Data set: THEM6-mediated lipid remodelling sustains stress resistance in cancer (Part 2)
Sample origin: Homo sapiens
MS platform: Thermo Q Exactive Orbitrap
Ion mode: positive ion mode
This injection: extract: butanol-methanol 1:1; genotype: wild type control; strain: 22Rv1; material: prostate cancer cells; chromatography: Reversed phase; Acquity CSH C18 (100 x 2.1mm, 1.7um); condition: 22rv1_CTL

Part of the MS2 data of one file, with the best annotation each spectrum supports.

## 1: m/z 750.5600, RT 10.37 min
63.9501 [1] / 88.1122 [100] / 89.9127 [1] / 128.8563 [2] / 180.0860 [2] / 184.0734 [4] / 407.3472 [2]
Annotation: No annotation.

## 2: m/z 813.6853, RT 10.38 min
86.0965 [2] / 184.0734 [100] = C5H15NO4P+
Annotation: Likely formula C47H93N2O6P ([M+H]+, ion C47H94N2O6P+). Likely class: Sphingolipids. Estimated probability 1.00.

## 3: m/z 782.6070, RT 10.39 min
252.2665 [11] / 264.2686 [88] = C18H34N+ / 323.0506 [10] / 337.2733 [12] = C21H37O3+ / 362.3420 [9] = C24H44NO+ / 390.2745 [16] / 393.3372 [100] = C25H45O3+ / 442.4659 [10] / 602.5831 [41] / 620.5888 [12]
Annotation: The ion is C45H85NO7P+. Likely class: Glycerophospholipids. Estimated probability 0.99.

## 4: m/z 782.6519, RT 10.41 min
252.2681 [13] = C17H34N+ / 264.2685 [100] = C18H34N+ / 390.2759 [7] / 393.3365 [46] = C25H45O3+ / 434.0756 [4] / 449.9521 [4] / 534.9932 [4] / 602.5891 [36] = C40H76NO2+ / 604.6012 [5] = C40H78NO2+ / 620.5931 [7]
Annotation: Level 3: HexCer 18:1;O2/22:1 | C46H87NO8 | [M+H]+.

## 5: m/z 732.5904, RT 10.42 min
51.0266 [4] / 57.0339 [11] = C3H5O+ / 57.0702 [35] = C4H9+ / 71.0857 [34] = C5H11+ / 85.1011 [47] = C6H13+ / 89.0597 [15] / 133.0852 [9] / 184.0733 [55] = C5H15NO4P+ / 228.9417 [6] / 591.5708 [100] = C39H75O3+
Annotation: The ion is C41H83NO7P+. Likely class: Glycerophospholipids. Estimated probability 0.97.

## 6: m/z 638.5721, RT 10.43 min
81.0699 [2] / 83.0857 [4] / 95.0855 [5] = C7H11+ / 97.1015 [4] / 121.1014 [3] / 265.2529 [6] = C18H33O+ / 311.2590 [3] / 339.2894 [100] = C21H39O3+ / 367.3216 [2] / 603.5350 [47] = C39H71O4+ loss of H2O + NH3
Annotation: Lipid: DG 18:1_18:1 (C39H72O5, [M+NH4]+). Chain lengths come from the fragments; sn-positions and double-bond positions are open.

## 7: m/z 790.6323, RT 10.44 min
86.0965 [2] / 184.0735 [100] = C5H15NO4P+ / 185.0770 [10] / 186.0779 [7] / 790.6313 [2] = C44H89NO8P+ (precursor)
Annotation: The ion is C44H89NO8P+. Likely class: Glycerophospholipids. Estimated probability 1.00.

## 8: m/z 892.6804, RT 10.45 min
78.8784 [3] / 89.0893 [3] / 170.9526 [3] / 184.0735 [100] = C5H15NO4P+ / 733.8345 [3] / 737.7896 [3]
Annotation: Fragments are those of a phosphatidylcholine. Mass fits PC 44:5, C52H94NO8P, as [M+H]+.
